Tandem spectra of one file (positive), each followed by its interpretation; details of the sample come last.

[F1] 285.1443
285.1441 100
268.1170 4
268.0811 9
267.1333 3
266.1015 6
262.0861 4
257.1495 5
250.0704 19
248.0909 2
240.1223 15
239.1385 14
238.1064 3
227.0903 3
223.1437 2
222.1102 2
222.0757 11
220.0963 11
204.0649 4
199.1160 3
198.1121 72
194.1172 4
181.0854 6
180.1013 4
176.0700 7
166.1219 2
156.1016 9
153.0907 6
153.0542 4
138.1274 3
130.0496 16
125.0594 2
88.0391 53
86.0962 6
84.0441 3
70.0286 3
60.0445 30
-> The ion is C13H21N2O5+. Retention time: 152 s.
Annotated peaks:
- 285.1441: precursor
- 268.1170: C13H18NO5+
- 267.1333: C13H19N2O4+
- 257.1495: C12H21N2O4+
- 240.1223: C12H18NO4+
- 239.1385: C12H19N2O3+
- 222.0757: C11H12NO4+
- 220.0963: C12H14NO3+
- 204.0649: C11H10NO3+
- 198.1121: C10H16NO3+
- 194.1172: C11H16NO2+
- 181.0854: C10H13O3+
- 180.1013: C10H14NO2+
- 176.0700: C10H10NO2+
- 156.1016: C8H14NO2+
- 153.0907: C9H13O2+
- 153.0542: C8H9O3+
- 138.1274: C9H16N+
- 130.0496: C5H8NO3+
- 88.0391: C3H6NO2+
- 86.0962: C5H12N+
- 70.0286: C3H4NO+
- 60.0445: C2H6NO+

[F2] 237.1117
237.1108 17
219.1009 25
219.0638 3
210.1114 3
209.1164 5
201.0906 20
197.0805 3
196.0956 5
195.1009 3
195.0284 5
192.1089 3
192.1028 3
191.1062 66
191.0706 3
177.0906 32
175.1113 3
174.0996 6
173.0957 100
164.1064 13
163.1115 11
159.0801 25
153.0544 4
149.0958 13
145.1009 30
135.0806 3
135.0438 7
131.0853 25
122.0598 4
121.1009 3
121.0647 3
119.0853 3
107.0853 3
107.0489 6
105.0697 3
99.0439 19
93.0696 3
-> The ion is C13H17O4+. Retention time: 144 s.
Annotated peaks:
- 237.1108: precursor
- 219.1009: C13H15O3+
- 209.1164: C12H17O3+
- 201.0906: C13H13O2+
- 191.1062: C12H15O2+
- 177.0906: C11H13O2+
- 173.0957: C12H13O+
- 163.1115: C11H15O+
- 159.0801: C11H11O+
- 153.0544: C8H9O3+
- 149.0958: C10H13O+
- 145.1009: C11H13+
- 135.0438: C8H7O2+
- 131.0853: C10H11+
- 107.0489: C7H7O+
- 99.0439: C5H7O2+

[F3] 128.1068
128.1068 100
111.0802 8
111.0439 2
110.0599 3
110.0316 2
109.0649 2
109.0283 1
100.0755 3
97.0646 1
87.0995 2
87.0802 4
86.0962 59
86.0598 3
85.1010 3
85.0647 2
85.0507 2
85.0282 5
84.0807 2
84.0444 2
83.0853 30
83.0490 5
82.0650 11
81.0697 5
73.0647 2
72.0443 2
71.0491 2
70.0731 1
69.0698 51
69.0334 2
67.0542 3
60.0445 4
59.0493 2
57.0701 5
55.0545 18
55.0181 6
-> The ion is C7H14NO+. Retention time: 147 s.
Annotated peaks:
- 128.1068: precursor
- 111.0802: C7H11O+
- 100.0755: C5H10NO+
- 87.0802: C5H11O+
- 86.0962: C5H12N+
- 86.0598: C4H8NO+
- 85.1010: C6H13+
- 84.0444: C4H6NO+
- 83.0853: C6H11+
- 83.0490: C5H7O+
- 82.0650: C5H8N+
- 81.0697: C6H9+
- 73.0647: C4H9O+
- 72.0443: C3H6NO+
- 69.0698: C5H9+
- 67.0542: C5H7+
- 60.0445: C2H6NO+
- 59.0493: C3H7O+
- 57.0701: C4H9+
- 55.0545: C4H7+
- 55.0181: C3H3O+

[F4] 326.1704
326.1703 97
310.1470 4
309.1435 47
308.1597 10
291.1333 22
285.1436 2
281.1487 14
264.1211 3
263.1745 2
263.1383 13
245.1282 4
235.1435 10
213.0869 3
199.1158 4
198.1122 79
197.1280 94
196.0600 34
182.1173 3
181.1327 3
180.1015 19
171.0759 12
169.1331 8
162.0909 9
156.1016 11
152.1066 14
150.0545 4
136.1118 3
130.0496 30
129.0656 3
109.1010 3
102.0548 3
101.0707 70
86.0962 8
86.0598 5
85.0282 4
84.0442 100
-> The ion is C15H24N3O5+. Retention time: 155 s.
Annotated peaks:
- 326.1703: precursor
- 309.1435: C15H21N2O5+
- 308.1597: C15H22N3O4+
- 291.1333: C15H19N2O4+
- 281.1487: C14H21N2O4+
- 263.1383: C14H19N2O3+
- 245.1282: C14H17N2O2+
- 235.1435: C13H19N2O2+
- 198.1122: C10H16NO3+
- 197.1280: C10H17N2O2+
- 196.0600: C9H10NO4+
- 180.1015: C10H14NO2+
- 171.0759: C7H11N2O3+
- 169.1331: C9H17N2O+
- 162.0909: C10H12NO+
- 156.1016: C8H14NO2+
- 152.1066: C9H14NO+
- 150.0545: C8H8NO2+
- 130.0496: C5H8NO3+
- 101.0707: C4H9N2O+
- 86.0962: C5H12N+
- 86.0598: C4H8NO+
- 84.0442: C4H6NO+

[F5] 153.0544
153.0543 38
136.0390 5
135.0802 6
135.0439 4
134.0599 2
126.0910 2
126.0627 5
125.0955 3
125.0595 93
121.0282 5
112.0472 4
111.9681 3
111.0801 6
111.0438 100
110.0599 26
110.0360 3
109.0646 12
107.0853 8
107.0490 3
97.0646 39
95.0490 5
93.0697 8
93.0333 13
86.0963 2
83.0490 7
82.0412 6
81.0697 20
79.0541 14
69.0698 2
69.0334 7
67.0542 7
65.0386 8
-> The ion is C8H9O3+. Retention time: 145 s.
Annotated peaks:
- 153.0543: precursor
- 135.0439: C8H7O2+
- 125.0595: C7H9O2+
- 121.0282: C7H5O2+
- 111.0438: C6H7O2+
- 109.0646: C7H9O+
- 97.0646: C6H9O+
- 95.0490: C6H7O+
- 93.0333: C6H5O+
- 83.0490: C5H7O+
- 81.0697: C6H9+
- 79.0541: C6H7+
- 69.0334: C4H5O+
- 67.0542: C5H7+
- 65.0386: C5H5+

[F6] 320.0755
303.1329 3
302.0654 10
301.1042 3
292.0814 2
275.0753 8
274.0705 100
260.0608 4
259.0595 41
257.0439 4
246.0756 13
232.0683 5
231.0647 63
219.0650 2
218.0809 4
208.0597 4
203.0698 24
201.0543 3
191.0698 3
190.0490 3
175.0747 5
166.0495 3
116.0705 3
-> C15H14NO7+; most likely C15H13NO7 as [M+H]+. No structure assigned. Retention time: 150 s.
Annotated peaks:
- 302.0654: C15H12NO6+
- 274.0705: C14H12NO5+
- 259.0595: C14H11O5+
- 257.0439: C14H9O5+
- 246.0756: C13H12NO4+
- 231.0647: C13H11O4+
- 203.0698: C12H11O3+
- 175.0747: C11H11O2+

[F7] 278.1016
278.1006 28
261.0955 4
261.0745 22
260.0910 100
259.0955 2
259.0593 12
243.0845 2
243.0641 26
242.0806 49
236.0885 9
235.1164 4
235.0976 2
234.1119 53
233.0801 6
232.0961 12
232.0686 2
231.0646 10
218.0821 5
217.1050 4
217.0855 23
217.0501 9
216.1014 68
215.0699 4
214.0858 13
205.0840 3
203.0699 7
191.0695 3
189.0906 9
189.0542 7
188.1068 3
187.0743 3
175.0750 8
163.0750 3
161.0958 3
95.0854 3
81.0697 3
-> The ion is C14H16NO5+. Retention time: 151 s.
Annotated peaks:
- 278.1006: precursor
- 261.0745: C14H13O5+
- 260.0910: C14H14NO4+
- 243.0641: C14H11O4+
- 242.0806: C14H12NO3+
- 234.1119: C13H16NO3+
- 233.0801: C13H13O4+
- 232.0961: C13H14NO3+
- 231.0646: C13H11O4+
- 217.0855: C13H13O3+
- 216.1014: C13H14NO2+
- 214.0858: C13H12NO2+
- 203.0699: C12H11O3+
- 189.0906: C12H13O2+
- 189.0542: C11H9O3+
- 175.0750: C11H11O2+

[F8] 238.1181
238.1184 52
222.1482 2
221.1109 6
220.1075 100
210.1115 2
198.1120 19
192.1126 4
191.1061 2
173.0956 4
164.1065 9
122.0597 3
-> Tentative composition C11H16N3O3+. Retention time: 150 s.
Annotated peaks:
- 238.1184: precursor
- 220.1075: C11H14N3O2+
- 198.1120: C10H16NO3+
- 192.1126: C10H14N3O+
- 164.1065: C10H14NO+

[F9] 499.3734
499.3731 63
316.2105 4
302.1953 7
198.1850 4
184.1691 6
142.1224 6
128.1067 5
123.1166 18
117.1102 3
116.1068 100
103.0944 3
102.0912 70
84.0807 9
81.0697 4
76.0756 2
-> C27H51N2O6+; most likely C27H50N2O6 as [M+H]+. No structure assigned. Retention time: 147 s.
Annotated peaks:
- 499.3731: precursor
- 302.1953: C15H28NO5+
- 198.1850: C12H24NO+
- 184.1691: C11H22NO+
- 142.1224: C8H16NO+
- 128.1067: C7H14NO+
- 123.1166: C9H15+
- 116.1068: C6H14NO+
- 102.0912: C5H12NO+
- 84.0807: C5H10N+
- 81.0697: C6H9+

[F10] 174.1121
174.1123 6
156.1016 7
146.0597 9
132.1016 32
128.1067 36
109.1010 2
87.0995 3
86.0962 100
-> [M+H]+ of N-acetyl-l-leucine (C8H15NO3); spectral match. CC(=O)NC(CC(C)C)C(=O)O Isomers are not excluded. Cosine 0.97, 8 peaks. Retention time: 148 s.
Annotated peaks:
- 174.1123: precursor
- 156.1016: C8H14NO2+
- 132.1016: C6H14NO2+
- 128.1067: C7H14NO+
- 86.0962: C5H12N+

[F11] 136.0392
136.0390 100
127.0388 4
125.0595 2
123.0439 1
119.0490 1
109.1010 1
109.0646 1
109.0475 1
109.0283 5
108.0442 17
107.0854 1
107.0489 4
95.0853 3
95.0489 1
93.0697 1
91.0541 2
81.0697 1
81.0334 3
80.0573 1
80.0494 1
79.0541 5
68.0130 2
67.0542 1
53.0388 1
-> The ion is C7H6NO2+. Retention time: 154 s.
Annotated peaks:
- 136.0390: precursor
- 109.0283: C6H5O2+
- 108.0442: C6H6NO+
- 81.0334: C5H5O+
- 80.0494: C5H6N+
- 68.0130: C3H2NO+
- 53.0388: C4H5+

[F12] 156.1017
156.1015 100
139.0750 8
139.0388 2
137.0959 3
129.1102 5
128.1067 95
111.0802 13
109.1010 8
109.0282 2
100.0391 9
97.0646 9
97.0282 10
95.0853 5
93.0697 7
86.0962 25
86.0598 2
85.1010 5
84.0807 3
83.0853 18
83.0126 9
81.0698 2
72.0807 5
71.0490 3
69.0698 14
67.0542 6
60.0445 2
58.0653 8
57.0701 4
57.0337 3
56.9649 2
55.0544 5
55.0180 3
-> The ion is C8H14NO2+. Retention time: 145 s.
Annotated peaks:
- 156.1015: precursor
- 139.0750: C8H11O2+
- 128.1067: C7H14NO+
- 111.0802: C7H11O+
- 100.0391: C4H6NO2+
- 97.0646: C6H9O+
- 97.0282: C5H5O2+
- 95.0853: C7H11+
- 93.0697: C7H9+
- 86.0962: C5H12N+
- 85.1010: C6H13+
- 83.0853: C6H11+
- 83.0126: C4H3O2+
- 72.0807: C4H10N+
- 69.0698: C5H9+
- 67.0542: C5H7+
- 58.0653: C3H8N+
- 57.0701: C4H9+
- 55.0544: C4H7+

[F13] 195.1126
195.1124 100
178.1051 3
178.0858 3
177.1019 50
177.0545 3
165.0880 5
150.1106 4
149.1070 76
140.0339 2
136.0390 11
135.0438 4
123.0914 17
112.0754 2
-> The ion is C10H15N2O2+. Retention time: 154 s.
Annotated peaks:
- 195.1124: precursor
- 177.1019: C10H13N2O+
- 149.1070: C9H13N2+
- 136.0390: C7H6NO2+
- 135.0438: C8H7O2+
- 123.0914: C7H11N2+
Chance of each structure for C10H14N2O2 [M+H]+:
- 3-ethyl-4-(1H-imidazol-5-ylmethyl)oxolan-2-one, CCC1C(=O)OCC1Cc1cnc[nH]1 11%
- Laccarin, CC(O)=C1C(O)=NC2C1=NCCC2C 7%
- 3-(4,5,6,7-tetrahydro-1H-benzimidazol-2-yl)propanoic acid, O=C(O)CCc1nc2c([nH]1)CCCC2 4%
- none of these 78%

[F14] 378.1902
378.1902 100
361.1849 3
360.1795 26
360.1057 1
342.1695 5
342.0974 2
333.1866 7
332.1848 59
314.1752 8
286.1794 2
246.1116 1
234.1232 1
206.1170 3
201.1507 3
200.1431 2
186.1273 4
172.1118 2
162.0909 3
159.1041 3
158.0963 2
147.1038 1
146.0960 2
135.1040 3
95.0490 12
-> C20H28NO6+; most likely C20H27NO6 as [M+H]+. No structure assigned. Retention time: 145 s.
Annotated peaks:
- 378.1902: precursor
- 360.1795: C20H26NO5+
- 342.1695: C20H24NO4+
- 332.1848: C19H26NO4+
- 314.1752: C19H24NO3+
- 206.1170: C12H16NO2+
- 186.1273: C13H16N+
- 162.0909: C10H12NO+
- 158.0963: C11H12N+
- 95.0490: C6H7O+

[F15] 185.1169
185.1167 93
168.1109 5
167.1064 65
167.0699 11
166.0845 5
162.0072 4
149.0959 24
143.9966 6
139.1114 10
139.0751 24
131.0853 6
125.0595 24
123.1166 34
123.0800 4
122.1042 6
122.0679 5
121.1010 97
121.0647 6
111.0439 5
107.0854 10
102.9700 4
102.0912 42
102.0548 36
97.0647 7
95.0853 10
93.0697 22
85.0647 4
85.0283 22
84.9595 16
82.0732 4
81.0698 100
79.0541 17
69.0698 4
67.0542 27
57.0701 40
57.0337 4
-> C10H17O3+; most likely C10H16O3 as [M+H]+. No structure assigned. Retention time: 153 s.
Annotated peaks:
- 185.1167: precursor
- 167.1064: C10H15O2+
- 149.0959: C10H13O+
- 139.1114: C9H15O+
- 139.0751: C8H11O2+
- 131.0853: C10H11+
- 125.0595: C7H9O2+
- 123.1166: C9H15+
- 123.0800: C8H11O+
- 121.0647: C8H9O+
- 111.0439: C6H7O2+
- 107.0854: C8H11+
- 97.0647: C6H9O+
- 95.0853: C7H11+
- 93.0697: C7H9+
- 85.0647: C5H9O+
- 85.0283: C4H5O2+
- 81.0698: C6H9+
- 79.0541: C6H7+
- 67.0542: C5H7+
- 57.0701: C4H9+

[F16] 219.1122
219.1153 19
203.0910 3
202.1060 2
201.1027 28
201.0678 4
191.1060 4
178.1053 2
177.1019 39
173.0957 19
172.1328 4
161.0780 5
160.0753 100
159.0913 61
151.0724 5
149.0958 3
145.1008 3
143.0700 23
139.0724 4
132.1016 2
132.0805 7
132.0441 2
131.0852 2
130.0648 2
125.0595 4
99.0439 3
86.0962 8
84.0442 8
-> C12H15N2O2+; most likely C12H14N2O2 as [M+H]+. No structure assigned. Retention time: 144 s.
Annotated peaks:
- 201.1027: C12H13N2O+
- 177.1019: C10H13N2O+
- 160.0753: C10H10NO+
- 159.0913: C10H11N2+
- 132.0805: C9H10N+
- 125.0595: C7H9O2+
- 84.0442: C4H6NO+

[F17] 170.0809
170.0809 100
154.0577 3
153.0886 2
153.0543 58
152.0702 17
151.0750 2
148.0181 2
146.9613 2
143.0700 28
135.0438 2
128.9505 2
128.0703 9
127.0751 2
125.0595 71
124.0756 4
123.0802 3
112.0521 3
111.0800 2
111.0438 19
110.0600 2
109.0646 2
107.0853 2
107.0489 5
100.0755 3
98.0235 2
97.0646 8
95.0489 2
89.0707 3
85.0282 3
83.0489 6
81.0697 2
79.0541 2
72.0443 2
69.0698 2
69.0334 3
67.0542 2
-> The ion is C8H12NO3+. Retention time: 147 s.
Annotated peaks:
- 170.0809: precursor
- 153.0543: C8H9O3+
- 152.0702: C8H10NO2+
- 143.0700: C7H11O3+
- 128.0703: C6H10NO2+
- 125.0595: C7H9O2+
- 124.0756: C7H10NO+
- 111.0438: C6H7O2+
- 107.0489: C7H7O+
- 100.0755: C5H10NO+
- 97.0646: C6H9O+
- 85.0282: C4H5O2+
- 83.0489: C5H7O+

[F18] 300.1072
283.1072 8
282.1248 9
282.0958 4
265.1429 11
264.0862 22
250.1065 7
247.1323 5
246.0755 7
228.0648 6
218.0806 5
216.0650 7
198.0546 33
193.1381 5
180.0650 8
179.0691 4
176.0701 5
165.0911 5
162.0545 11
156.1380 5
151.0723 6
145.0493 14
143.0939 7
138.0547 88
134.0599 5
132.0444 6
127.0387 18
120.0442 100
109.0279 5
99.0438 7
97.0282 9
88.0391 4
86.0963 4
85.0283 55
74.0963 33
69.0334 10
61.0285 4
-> C13H18NO7+; most likely C13H17NO7 as [M+H]+. No structure assigned. Retention time: 152 s.
Annotated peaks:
- 282.0958: C13H16NO6+
- 264.0862: C13H14NO5+
- 246.0755: C13H12NO4+
- 228.0648: C13H10NO3+
- 218.0806: C12H12NO3+
- 216.0650: C12H10NO3+
- 198.0546: C12H8NO2+
- 180.0650: C9H10NO3+
- 179.0691: C10H11O3+
- 176.0701: C10H10NO2+
- 165.0911: C10H13O2+
- 162.0545: C9H8NO2+
- 145.0493: C6H9O4+
- 138.0547: C7H8NO2+
- 134.0599: C8H8NO+
- 132.0444: C8H6NO+
- 127.0387: C6H7O3+
- 120.0442: C7H6NO+
- 109.0279: C6H5O2+
- 99.0438: C5H7O2+
- 97.0282: C5H5O2+
- 88.0391: C3H6NO2+
- 86.0963: C5H12N+
- 85.0283: C4H5O2+
- 74.0963: C4H12N+
- 69.0334: C4H5O+
- 61.0285: C2H5O2+
Chance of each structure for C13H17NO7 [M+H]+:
- O=C(O)c1ccccc1NC1OC(CO)C(O)C(O)C1O 36%
- anthraniloyl-O-glucose, Nc1ccccc1C(=O)OC1OC(CO)C(O)C(O)C1O 5%
- none of these 59%

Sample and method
Species: Alternaria
Mass spectrometer: Q Exactive
Preparation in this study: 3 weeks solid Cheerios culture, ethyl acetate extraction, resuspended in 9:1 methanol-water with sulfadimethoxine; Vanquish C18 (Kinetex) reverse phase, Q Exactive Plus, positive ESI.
Time: 3 weeks
Material: fungal culture extract
Extract: ethyl acetate
Method: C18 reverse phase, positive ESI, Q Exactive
Dataset: Chemical and Genetic Fungal Diversity
